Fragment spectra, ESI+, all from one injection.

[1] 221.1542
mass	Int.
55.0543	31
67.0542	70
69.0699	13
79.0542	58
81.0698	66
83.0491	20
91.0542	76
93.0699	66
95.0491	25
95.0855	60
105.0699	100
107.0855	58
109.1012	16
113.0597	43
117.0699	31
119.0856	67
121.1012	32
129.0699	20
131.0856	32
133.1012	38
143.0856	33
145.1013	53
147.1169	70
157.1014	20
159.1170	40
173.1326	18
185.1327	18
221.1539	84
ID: Ion formula C14H21O2+; adduct and structure open. Elutes at 297 s.
Annotated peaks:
221.1539 C14H21O2+ precursor
185.1327 C14H17+ (2 H2O lost)
173.1326 C13H17+ (CH4O2 lost)
159.1170 C12H15+ (C2H6O2 lost)
157.1014 C12H13+ (C2H8O2 lost)
147.1169 C11H15+ (C3H6O2 lost)
145.1013 C11H13+ (C3H8O2 lost)
143.0856 C11H11+ (C3H10O2 lost)
133.1012 C10H13+ (C4H8O2 lost)
131.0856 C10H11+ (C4H10O2 lost)
121.1012 C9H13+
119.0856 C9H11+
117.0699 C9H9+
113.0597 C6H9O2+
109.1012 C8H13+
107.0855 C8H11+
105.0699 C8H9+
95.0855 C7H11+
95.0491 C6H7O+
93.0699 C7H9+
91.0542 C7H7+
83.0491 C5H7O+
81.0698 C6H9+
79.0542 C6H7+
69.0699 C5H9+
67.0542 C5H7+
55.0543 C4H7+

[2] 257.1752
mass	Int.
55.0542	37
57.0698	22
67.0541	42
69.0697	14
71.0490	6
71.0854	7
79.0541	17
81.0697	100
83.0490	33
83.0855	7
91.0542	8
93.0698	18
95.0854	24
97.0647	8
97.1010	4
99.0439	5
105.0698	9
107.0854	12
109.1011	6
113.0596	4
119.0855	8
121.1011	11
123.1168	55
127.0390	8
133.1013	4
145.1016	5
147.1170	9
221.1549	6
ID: Ion formula C14H25O4+; adduct and structure open. Elutes at 287 s.
Annotated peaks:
147.1170 C11H15+
145.1016 C11H13+
133.1013 C10H13+
127.0390 C6H7O3+
123.1168 C9H15+
121.1011 C9H13+
119.0855 C9H11+
113.0596 C6H9O2+
109.1011 C8H13+
107.0854 C8H11+
105.0698 C8H9+
99.0439 C5H7O2+
97.1010 C7H13+
97.0647 C6H9O+
95.0854 C7H11+
93.0698 C7H9+
91.0542 C7H7+
83.0855 C6H11+
83.0490 C5H7O+
81.0697 C6H9+
79.0541 C6H7+
71.0854 C5H11+
71.0490 C4H7O+
69.0697 C5H9+
67.0541 C5H7+
57.0698 C4H9+
55.0542 C4H7+

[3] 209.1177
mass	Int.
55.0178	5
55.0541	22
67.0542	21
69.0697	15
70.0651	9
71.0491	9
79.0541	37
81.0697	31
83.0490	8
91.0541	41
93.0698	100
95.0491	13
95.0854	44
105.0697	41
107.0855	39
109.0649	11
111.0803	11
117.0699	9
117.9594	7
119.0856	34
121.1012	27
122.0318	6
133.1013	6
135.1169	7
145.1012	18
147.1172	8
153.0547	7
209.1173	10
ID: Ion formula C12H17O3+; adduct and structure open. Elutes at 292 s.
Annotated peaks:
209.1173 C12H17O3+ precursor
153.0547 C8H9O3+ (C4H8 lost)
147.1172 C11H15+ (CH2O3 lost)
145.1012 C11H13+ (CH2O2 + H2O lost)
135.1169 C10H15+ (C2H2O3 lost)
133.1013 C10H13+ (C2H4O3 lost)
121.1012 C9H13+ (C3H4O3 lost)
119.0856 C9H11+ (C3H6O3 lost)
117.0699 C9H9+ (C3H8O3 lost)
111.0803 C7H11O+ (C5H6O2 lost)
109.0649 C7H9O+
107.0855 C8H11+
105.0697 C8H9+
95.0854 C7H11+
95.0491 C6H7O+
93.0698 C7H9+
91.0541 C7H7+
83.0490 C5H7O+
81.0697 C6H9+
79.0541 C6H7+
71.0491 C4H7O+
69.0697 C5H9+
67.0542 C5H7+
55.0541 C4H7+
55.0178 C3H3O+

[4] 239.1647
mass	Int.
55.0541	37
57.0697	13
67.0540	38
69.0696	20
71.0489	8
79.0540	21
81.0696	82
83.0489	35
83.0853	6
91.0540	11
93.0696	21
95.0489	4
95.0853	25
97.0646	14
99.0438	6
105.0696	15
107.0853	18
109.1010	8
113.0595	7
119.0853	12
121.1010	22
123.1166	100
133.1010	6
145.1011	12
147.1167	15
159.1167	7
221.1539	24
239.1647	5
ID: Ion formula C14H23O3+; adduct and structure open. Elutes at 276 s.
Annotated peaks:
239.1647 C14H23O3+ precursor
221.1539 C14H21O2+ (H2O lost)
159.1167 C12H15+ (C2H8O3 lost)
147.1167 C11H15+ (C3H8O3 lost)
145.1011 C11H13+ (C3H10O3 lost)
133.1010 C10H13+
123.1166 C9H15+
121.1010 C9H13+
119.0853 C9H11+
113.0595 C6H9O2+
109.1010 C8H13+
107.0853 C8H11+
105.0696 C8H9+
99.0438 C5H7O2+
97.0646 C6H9O+
95.0853 C7H11+
95.0489 C6H7O+
93.0696 C7H9+
91.0540 C7H7+
83.0853 C6H11+
83.0489 C5H7O+
81.0696 C6H9+
79.0540 C6H7+
71.0489 C4H7O+
69.0696 C5H9+
67.0540 C5H7+
57.0697 C4H9+
55.0541 C4H7+

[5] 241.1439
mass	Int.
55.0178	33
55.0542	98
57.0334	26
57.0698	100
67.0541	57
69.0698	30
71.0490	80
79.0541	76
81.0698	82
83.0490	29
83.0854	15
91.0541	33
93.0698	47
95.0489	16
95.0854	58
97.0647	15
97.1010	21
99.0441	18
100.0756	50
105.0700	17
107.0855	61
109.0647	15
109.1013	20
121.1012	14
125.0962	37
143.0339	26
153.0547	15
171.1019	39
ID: Ion C13H21O4+, likely [M+H]+ of C13H20O4; structure open. Elutes at 293 s.
Annotated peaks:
171.1019 C9H15O3+ (C4H6O lost)
153.0547 C8H9O3+ (C5H12O lost)
143.0339 C6H7O4+ (C7H14 lost)
125.0962 C8H13O+
121.1012 C9H13+
109.1013 C8H13+
109.0647 C7H9O+
107.0855 C8H11+
105.0700 C8H9+
99.0441 C5H7O2+
97.1010 C7H13+
97.0647 C6H9O+
95.0854 C7H11+
95.0489 C6H7O+
93.0698 C7H9+
91.0541 C7H7+
83.0854 C6H11+
83.0490 C5H7O+
81.0698 C6H9+
79.0541 C6H7+
71.0490 C4H7O+
69.0698 C5H9+
67.0541 C5H7+
57.0698 C4H9+
57.0334 C3H5O+
55.0542 C4H7+
55.0178 C3H3O+

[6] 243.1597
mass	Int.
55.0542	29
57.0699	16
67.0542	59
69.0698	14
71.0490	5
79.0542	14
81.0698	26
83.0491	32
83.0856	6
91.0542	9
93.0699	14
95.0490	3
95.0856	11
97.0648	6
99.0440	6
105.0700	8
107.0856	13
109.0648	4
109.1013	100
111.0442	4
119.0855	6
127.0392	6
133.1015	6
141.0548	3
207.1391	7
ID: Ion C13H23O4+, likely [M+H]+ of C13H22O4; structure open. Elutes at 276 s.
Annotated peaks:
133.1015 C10H13+
127.0392 C6H7O3+
119.0855 C9H11+
109.1013 C8H13+
107.0856 C8H11+
105.0700 C8H9+
99.0440 C5H7O2+
97.0648 C6H9O+
95.0856 C7H11+
93.0699 C7H9+
91.0542 C7H7+
83.0856 C6H11+
83.0491 C5H7O+
81.0698 C6H9+
79.0542 C6H7+
71.0490 C4H7O+
69.0698 C5H9+
67.0542 C5H7+
57.0699 C4H9+
55.0542 C4H7+

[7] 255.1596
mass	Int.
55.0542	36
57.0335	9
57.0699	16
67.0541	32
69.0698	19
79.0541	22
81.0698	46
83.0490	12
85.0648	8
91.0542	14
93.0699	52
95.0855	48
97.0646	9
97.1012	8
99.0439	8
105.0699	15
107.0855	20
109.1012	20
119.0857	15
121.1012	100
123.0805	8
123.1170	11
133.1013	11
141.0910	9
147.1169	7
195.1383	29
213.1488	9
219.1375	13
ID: Ion formula C14H23O4+; adduct and structure open. Elutes at 292 s.
Annotated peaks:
219.1375 C14H19O2+ (2 H2O lost)
213.1488 C12H21O3+ (C2H2O lost)
195.1383 C12H19O2+ (C2H4O2 lost)
147.1169 C11H15+
141.0910 C8H13O2+
133.1013 C10H13+
123.1170 C9H15+
123.0805 C8H11O+
121.1012 C9H13+
119.0857 C9H11+
109.1012 C8H13+
107.0855 C8H11+
105.0699 C8H9+
99.0439 C5H7O2+
97.1012 C7H13+
97.0646 C6H9O+
95.0855 C7H11+
93.0699 C7H9+
91.0542 C7H7+
85.0648 C5H9O+
83.0490 C5H7O+
81.0698 C6H9+
79.0541 C6H7+
69.0698 C5H9+
67.0541 C5H7+
57.0699 C4H9+
57.0335 C3H5O+
55.0542 C4H7+

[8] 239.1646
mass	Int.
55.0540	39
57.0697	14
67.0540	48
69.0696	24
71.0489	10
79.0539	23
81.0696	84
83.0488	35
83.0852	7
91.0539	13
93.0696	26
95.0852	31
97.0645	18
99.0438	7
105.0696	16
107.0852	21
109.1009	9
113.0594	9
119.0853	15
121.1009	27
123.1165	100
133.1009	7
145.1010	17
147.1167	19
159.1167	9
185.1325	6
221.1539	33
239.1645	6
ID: Ion formula C14H23O3+; adduct and structure open. Elutes at 295 s.
Annotated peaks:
239.1645 C14H23O3+ precursor
221.1539 C14H21O2+ (H2O lost)
185.1325 C14H17+ (3 H2O lost)
159.1167 C12H15+ (C2H8O3 lost)
147.1167 C11H15+ (C3H8O3 lost)
145.1010 C11H13+ (C3H10O3 lost)
133.1009 C10H13+
123.1165 C9H15+
121.1009 C9H13+
119.0853 C9H11+
113.0594 C6H9O2+
109.1009 C8H13+
107.0852 C8H11+
105.0696 C8H9+
99.0438 C5H7O2+
97.0645 C6H9O+
95.0852 C7H11+
93.0696 C7H9+
91.0539 C7H7+
83.0852 C6H11+
83.0488 C5H7O+
81.0696 C6H9+
79.0539 C6H7+
71.0489 C4H7O+
69.0696 C5H9+
67.0540 C5H7+
57.0697 C4H9+
55.0540 C4H7+

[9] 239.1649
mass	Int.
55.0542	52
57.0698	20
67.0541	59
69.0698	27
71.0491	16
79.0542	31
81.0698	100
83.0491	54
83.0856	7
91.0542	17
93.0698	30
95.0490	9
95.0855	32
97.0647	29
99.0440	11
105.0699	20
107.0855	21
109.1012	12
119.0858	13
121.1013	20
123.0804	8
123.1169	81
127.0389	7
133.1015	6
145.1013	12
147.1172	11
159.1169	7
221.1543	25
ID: Ion formula C14H23O3+; adduct and structure open. Elutes at 289 s.
Annotated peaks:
221.1543 C14H21O2+ (H2O lost)
159.1169 C12H15+ (C2H8O3 lost)
147.1172 C11H15+ (C3H8O3 lost)
145.1013 C11H13+ (C3H10O3 lost)
133.1015 C10H13+
127.0389 C6H7O3+
123.1169 C9H15+
123.0804 C8H11O+
121.1013 C9H13+
119.0858 C9H11+
109.1012 C8H13+
107.0855 C8H11+
105.0699 C8H9+
99.0440 C5H7O2+
97.0647 C6H9O+
95.0855 C7H11+
95.0490 C6H7O+
93.0698 C7H9+
91.0542 C7H7+
83.0856 C6H11+
83.0491 C5H7O+
81.0698 C6H9+
79.0542 C6H7+
71.0491 C4H7O+
69.0698 C5H9+
67.0541 C5H7+
57.0698 C4H9+
55.0542 C4H7+

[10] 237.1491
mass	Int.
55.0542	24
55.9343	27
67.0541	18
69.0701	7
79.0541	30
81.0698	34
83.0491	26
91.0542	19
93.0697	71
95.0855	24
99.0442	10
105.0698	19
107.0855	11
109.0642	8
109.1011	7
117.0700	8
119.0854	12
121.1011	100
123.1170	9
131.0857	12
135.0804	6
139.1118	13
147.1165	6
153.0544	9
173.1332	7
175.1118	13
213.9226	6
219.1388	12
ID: Ion formula C14H21O3+; adduct and structure open. Elutes at 296 s.
Annotated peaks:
175.1118 C12H15O+ (C2H6O2 lost)
173.1332 C13H17+ (CH2O2 + H2O lost)
153.0544 C8H9O3+ (C6H12 lost)
147.1165 C11H15+ (C3H6O3 lost)
139.1118 C9H15O+ (C5H6O2 lost)
135.0804 C9H11O+
131.0857 C10H11+
123.1170 C9H15+
121.1011 C9H13+
119.0854 C9H11+
117.0700 C9H9+
109.1011 C8H13+
109.0642 C7H9O+
107.0855 C8H11+
105.0698 C8H9+
99.0442 C5H7O2+
95.0855 C7H11+
93.0697 C7H9+
91.0542 C7H7+
83.0491 C5H7O+
81.0698 C6H9+
79.0541 C6H7+
69.0701 C5H9+
67.0541 C5H7+
55.0542 C4H7+

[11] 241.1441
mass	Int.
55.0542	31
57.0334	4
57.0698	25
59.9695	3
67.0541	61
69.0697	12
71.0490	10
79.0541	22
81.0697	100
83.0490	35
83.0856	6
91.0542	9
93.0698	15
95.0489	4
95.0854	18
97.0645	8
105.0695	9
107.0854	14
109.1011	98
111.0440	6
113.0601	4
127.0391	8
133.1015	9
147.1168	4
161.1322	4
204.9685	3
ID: Ion formula C13H21O4+; adduct and structure open. Elutes at 285 s.
Annotated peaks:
161.1322 C12H17+ (CH4O4 lost)
133.1015 C10H13+
127.0391 C6H7O3+
113.0601 C6H9O2+
111.0440 C6H7O2+
109.1011 C8H13+
107.0854 C8H11+
105.0695 C8H9+
97.0645 C6H9O+
95.0854 C7H11+
95.0489 C6H7O+
93.0698 C7H9+
91.0542 C7H7+
83.0856 C6H11+
83.0490 C5H7O+
81.0697 C6H9+
79.0541 C6H7+
71.0490 C4H7O+
69.0697 C5H9+
67.0541 C5H7+
57.0698 C4H9+
57.0334 C3H5O+
55.0542 C4H7+

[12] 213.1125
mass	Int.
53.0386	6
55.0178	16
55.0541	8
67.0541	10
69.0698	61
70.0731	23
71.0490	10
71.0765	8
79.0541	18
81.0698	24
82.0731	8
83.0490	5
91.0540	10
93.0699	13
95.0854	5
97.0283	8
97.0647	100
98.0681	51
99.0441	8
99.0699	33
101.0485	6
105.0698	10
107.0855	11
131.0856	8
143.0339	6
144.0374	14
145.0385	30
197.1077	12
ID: Ion C11H17O4+, likely [M+H]+ of C11H16O4; structure open. Elutes at 287 s.
Annotated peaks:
143.0339 C6H7O4+ (C5H10 lost)
131.0856 C10H11+ (CH6O4 lost)
107.0855 C8H11+
105.0698 C8H9+
99.0441 C5H7O2+
97.0647 C6H9O+
97.0283 C5H5O2+
95.0854 C7H11+
93.0699 C7H9+
91.0540 C7H7+
83.0490 C5H7O+
81.0698 C6H9+
79.0541 C6H7+
71.0490 C4H7O+
69.0698 C5H9+
67.0541 C5H7+
55.0541 C4H7+
55.0178 C3H3O+
53.0386 C4H5+

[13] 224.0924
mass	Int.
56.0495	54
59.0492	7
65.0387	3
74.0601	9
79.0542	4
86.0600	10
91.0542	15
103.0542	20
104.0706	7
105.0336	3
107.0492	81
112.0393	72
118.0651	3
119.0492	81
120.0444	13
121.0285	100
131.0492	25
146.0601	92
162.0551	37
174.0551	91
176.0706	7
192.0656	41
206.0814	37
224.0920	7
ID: Ion C11H14NO4+, likely [M+H]+ of C11H13NO4; structure open. Elutes at 290 s.
Annotated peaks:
224.0920 C11H14NO4+ precursor
206.0814 C11H12NO3+ (H2O lost)
192.0656 C10H10NO3+ (CH4O lost)
176.0706 C10H10NO2+ (CH4O2 lost)
174.0551 C10H8NO2+ (CH6O2 lost)
162.0551 C9H8NO2+ (C2H6O2 lost)
146.0601 C9H8NO+ (C2H6O3 lost)
131.0492 C9H7O+ (C2H7NO3 lost)
121.0285 C7H5O2+
120.0444 C7H6NO+
119.0492 C8H7O+
112.0393 C5H6NO2+
107.0492 C7H7O+
104.0706 C4H10NO2+
103.0542 C8H7+
91.0542 C7H7+
86.0600 C4H8NO+
74.0601 C3H8NO+
59.0492 C3H7O+
56.0495 C3H6N+

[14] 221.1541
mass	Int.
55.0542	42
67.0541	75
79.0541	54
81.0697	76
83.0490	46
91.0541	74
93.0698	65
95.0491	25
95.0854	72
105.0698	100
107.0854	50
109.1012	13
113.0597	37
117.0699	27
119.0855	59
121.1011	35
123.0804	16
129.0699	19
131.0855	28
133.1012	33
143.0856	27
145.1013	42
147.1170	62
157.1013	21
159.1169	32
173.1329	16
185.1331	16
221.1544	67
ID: Ion formula C14H21O2+; adduct and structure open. Elutes at 285 s.
Annotated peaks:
221.1544 C14H21O2+ precursor
185.1331 C14H17+ (2 H2O lost)
173.1329 C13H17+ (CH4O2 lost)
159.1169 C12H15+ (C2H6O2 lost)
157.1013 C12H13+ (C2H8O2 lost)
147.1170 C11H15+ (C3H6O2 lost)
145.1013 C11H13+ (C3H8O2 lost)
143.0856 C11H11+ (C3H10O2 lost)
133.1012 C10H13+ (C4H8O2 lost)
131.0855 C10H11+ (C4H10O2 lost)
123.0804 C8H11O+ (C6H10O lost)
121.1011 C9H13+
119.0855 C9H11+
117.0699 C9H9+
113.0597 C6H9O2+
109.1012 C8H13+
107.0854 C8H11+
105.0698 C8H9+
95.0854 C7H11+
95.0491 C6H7O+
93.0698 C7H9+
91.0541 C7H7+
83.0490 C5H7O+
81.0697 C6H9+
79.0541 C6H7+
67.0541 C5H7+
55.0542 C4H7+

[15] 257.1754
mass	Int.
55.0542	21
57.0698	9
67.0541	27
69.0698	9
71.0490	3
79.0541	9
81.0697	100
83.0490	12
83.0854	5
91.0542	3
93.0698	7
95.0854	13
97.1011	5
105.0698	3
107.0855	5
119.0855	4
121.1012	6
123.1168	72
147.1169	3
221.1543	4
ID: Ion C14H25O4+, likely [M+H]+ of C14H24O4; structure open. Elutes at 276 s.
Annotated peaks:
123.1168 C9H15+
121.1012 C9H13+
107.0855 C8H11+
97.1011 C7H13+
95.0854 C7H11+
93.0698 C7H9+
83.0854 C6H11+
83.0490 C5H7O+
81.0697 C6H9+
79.0541 C6H7+
69.0698 C5H9+
67.0541 C5H7+
57.0698 C4H9+
55.0542 C4H7+

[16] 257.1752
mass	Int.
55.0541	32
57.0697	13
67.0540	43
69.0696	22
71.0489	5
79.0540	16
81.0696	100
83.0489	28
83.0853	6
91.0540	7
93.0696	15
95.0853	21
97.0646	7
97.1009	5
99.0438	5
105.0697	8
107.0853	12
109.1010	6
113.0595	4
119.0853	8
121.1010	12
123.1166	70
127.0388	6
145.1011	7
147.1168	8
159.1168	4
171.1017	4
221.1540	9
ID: Ion C14H25O4+, likely [M+H]+ of C14H24O4; structure open. Elutes at 295 s.
Annotated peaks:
221.1540 C14H21O2+ (2 H2O lost)
171.1017 C9H15O3+ (C5H10O lost)
147.1168 C11H15+
145.1011 C11H13+
127.0388 C6H7O3+
123.1166 C9H15+
121.1010 C9H13+
119.0853 C9H11+
113.0595 C6H9O2+
109.1010 C8H13+
107.0853 C8H11+
105.0697 C8H9+
99.0438 C5H7O2+
97.1009 C7H13+
97.0646 C6H9O+
95.0853 C7H11+
93.0696 C7H9+
91.0540 C7H7+
83.0853 C6H11+
83.0489 C5H7O+
81.0696 C6H9+
79.0540 C6H7+
71.0489 C4H7O+
69.0696 C5H9+
67.0540 C5H7+
57.0697 C4H9+
55.0541 C4H7+

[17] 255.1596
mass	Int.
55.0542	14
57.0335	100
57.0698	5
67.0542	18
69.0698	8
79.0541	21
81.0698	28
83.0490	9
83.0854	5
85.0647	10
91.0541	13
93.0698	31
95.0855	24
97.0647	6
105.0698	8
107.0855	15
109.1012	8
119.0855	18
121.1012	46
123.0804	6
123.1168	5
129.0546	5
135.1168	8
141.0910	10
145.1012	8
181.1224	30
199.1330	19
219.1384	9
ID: Ion formula C14H23O4+; adduct and structure open. Elutes at 296 s.
Annotated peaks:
219.1384 C14H19O2+ (2 H2O lost)
199.1330 C11H19O3+ (C3H4O lost)
181.1224 C11H17O2+ (C3H6O2 lost)
145.1012 C11H13+
141.0910 C8H13O2+
135.1168 C10H15+
129.0546 C6H9O3+
123.1168 C9H15+
123.0804 C8H11O+
121.1012 C9H13+
119.0855 C9H11+
109.1012 C8H13+
107.0855 C8H11+
105.0698 C8H9+
97.0647 C6H9O+
95.0855 C7H11+
93.0698 C7H9+
91.0541 C7H7+
85.0647 C5H9O+
83.0854 C6H11+
83.0490 C5H7O+
81.0698 C6H9+
79.0541 C6H7+
69.0698 C5H9+
67.0542 C5H7+
57.0698 C4H9+
57.0335 C3H5O+
55.0542 C4H7+

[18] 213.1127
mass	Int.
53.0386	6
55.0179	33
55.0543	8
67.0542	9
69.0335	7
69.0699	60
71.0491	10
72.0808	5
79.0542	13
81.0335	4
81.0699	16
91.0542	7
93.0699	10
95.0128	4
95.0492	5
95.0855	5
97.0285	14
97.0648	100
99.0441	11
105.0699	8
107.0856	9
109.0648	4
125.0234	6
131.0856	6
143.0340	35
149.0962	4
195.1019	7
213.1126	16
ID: Ion formula C11H17O4+; adduct and structure open. Elutes at 284 s.
Annotated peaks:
213.1126 C11H17O4+ precursor
195.1019 C11H15O3+ (H2O lost)
143.0340 C6H7O4+ (C5H10 lost)
131.0856 C10H11+ (CH6O4 lost)
125.0234 C6H5O3+ (C5H12O lost)
107.0856 C8H11+
105.0699 C8H9+
99.0441 C5H7O2+
97.0648 C6H9O+
97.0285 C5H5O2+
95.0855 C7H11+
95.0492 C6H7O+
93.0699 C7H9+
91.0542 C7H7+
81.0699 C6H9+
81.0335 C5H5O+
79.0542 C6H7+
71.0491 C4H7O+
69.0699 C5H9+
69.0335 C4H5O+
67.0542 C5H7+
55.0543 C4H7+
55.0179 C3H3O+
53.0386 C4H5+

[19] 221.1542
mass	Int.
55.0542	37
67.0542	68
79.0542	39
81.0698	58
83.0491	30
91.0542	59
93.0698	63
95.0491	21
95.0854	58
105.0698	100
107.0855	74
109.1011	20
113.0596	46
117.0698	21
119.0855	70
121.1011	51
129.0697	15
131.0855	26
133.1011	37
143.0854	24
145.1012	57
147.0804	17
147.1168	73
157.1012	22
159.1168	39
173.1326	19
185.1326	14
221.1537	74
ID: Ion formula C14H21O2+; adduct and structure open. Elutes at 276 s.
Annotated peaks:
221.1537 C14H21O2+ precursor
185.1326 C14H17+ (2 H2O lost)
173.1326 C13H17+ (CH4O2 lost)
159.1168 C12H15+ (C2H6O2 lost)
157.1012 C12H13+ (C2H8O2 lost)
147.1168 C11H15+ (C3H6O2 lost)
147.0804 C10H11O+ (C4H10O lost)
145.1012 C11H13+ (C3H8O2 lost)
143.0854 C11H11+ (C3H10O2 lost)
133.1011 C10H13+ (C4H8O2 lost)
131.0855 C10H11+ (C4H10O2 lost)
121.1011 C9H13+
119.0855 C9H11+
117.0698 C9H9+
113.0596 C6H9O2+
109.1011 C8H13+
107.0855 C8H11+
105.0698 C8H9+
95.0854 C7H11+
95.0491 C6H7O+
93.0698 C7H9+
91.0542 C7H7+
83.0491 C5H7O+
81.0698 C6H9+
79.0542 C6H7+
67.0542 C5H7+
55.0542 C4H7+

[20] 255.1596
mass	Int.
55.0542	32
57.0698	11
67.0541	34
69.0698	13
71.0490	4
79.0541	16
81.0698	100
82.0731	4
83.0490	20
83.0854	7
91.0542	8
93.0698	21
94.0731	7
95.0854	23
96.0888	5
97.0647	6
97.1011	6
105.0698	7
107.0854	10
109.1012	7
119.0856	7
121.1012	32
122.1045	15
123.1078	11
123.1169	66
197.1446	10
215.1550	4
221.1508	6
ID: Ion formula C14H23O4+; adduct and structure open. Elutes at 278 s.
Annotated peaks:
123.1169 C9H15+
121.1012 C9H13+
119.0856 C9H11+
109.1012 C8H13+
107.0854 C8H11+
105.0698 C8H9+
97.1011 C7H13+
97.0647 C6H9O+
95.0854 C7H11+
93.0698 C7H9+
91.0542 C7H7+
83.0854 C6H11+
83.0490 C5H7O+
81.0698 C6H9+
79.0541 C6H7+
71.0490 C4H7O+
69.0698 C5H9+
67.0541 C5H7+
57.0698 C4H9+
55.0542 C4H7+

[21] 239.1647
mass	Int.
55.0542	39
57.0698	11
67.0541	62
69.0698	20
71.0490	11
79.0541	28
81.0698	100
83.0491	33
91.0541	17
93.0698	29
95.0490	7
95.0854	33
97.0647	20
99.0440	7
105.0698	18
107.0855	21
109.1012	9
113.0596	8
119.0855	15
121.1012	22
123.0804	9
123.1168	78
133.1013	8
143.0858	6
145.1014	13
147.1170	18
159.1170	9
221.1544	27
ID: Ion formula C14H23O3+; adduct and structure open. Elutes at 285 s.
Annotated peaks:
221.1544 C14H21O2+ (H2O lost)
159.1170 C12H15+ (C2H8O3 lost)
147.1170 C11H15+ (C3H8O3 lost)
145.1014 C11H13+ (C3H10O3 lost)
143.0858 C11H11+ (C3H12O3 lost)
133.1013 C10H13+
123.1168 C9H15+
123.0804 C8H11O+
121.1012 C9H13+
119.0855 C9H11+
113.0596 C6H9O2+
109.1012 C8H13+
107.0855 C8H11+
105.0698 C8H9+
99.0440 C5H7O2+
97.0647 C6H9O+
95.0854 C7H11+
95.0490 C6H7O+
93.0698 C7H9+
91.0541 C7H7+
83.0491 C5H7O+
81.0698 C6H9+
79.0541 C6H7+
71.0490 C4H7O+
69.0698 C5H9+
67.0541 C5H7+
57.0698 C4H9+
55.0542 C4H7+

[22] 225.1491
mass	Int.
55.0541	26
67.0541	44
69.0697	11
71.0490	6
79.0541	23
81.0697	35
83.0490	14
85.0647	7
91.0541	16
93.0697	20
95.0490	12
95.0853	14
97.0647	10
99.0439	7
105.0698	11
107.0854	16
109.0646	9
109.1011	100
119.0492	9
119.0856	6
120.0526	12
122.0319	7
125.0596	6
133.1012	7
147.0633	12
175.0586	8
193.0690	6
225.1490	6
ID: Level 3: related to the [M+H-H2O]+ ion of 3-hydroxy-4-decenoic acid, CCCCCC=CC(O)CC(=O)O, with +C3H4O (+56.0262 Da). 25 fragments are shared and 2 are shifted. Ion formula C13H21O3+. The link is tentative. Elutes at 285 s.
Annotated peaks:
225.1490 C13H21O3+ precursor
133.1012 C10H13+ (C3H8O3 lost)
125.0596 C7H9O2+
109.1011 C8H13+
109.0646 C7H9O+
107.0854 C8H11+
105.0698 C8H9+
99.0439 C5H7O2+
97.0647 C6H9O+
95.0853 C7H11+
95.0490 C6H7O+
93.0697 C7H9+
91.0541 C7H7+
85.0647 C5H9O+
83.0490 C5H7O+
81.0697 C6H9+
79.0541 C6H7+
71.0490 C4H7O+
69.0697 C5H9+
67.0541 C5H7+
55.0541 C4H7+

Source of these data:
Source: Streptomyces coelicolor
Instrument: Orbitrap ID-X
Run details: method: Orbitrap ID-X LC-MS/MS; extract: ethyl acetate
Dataset: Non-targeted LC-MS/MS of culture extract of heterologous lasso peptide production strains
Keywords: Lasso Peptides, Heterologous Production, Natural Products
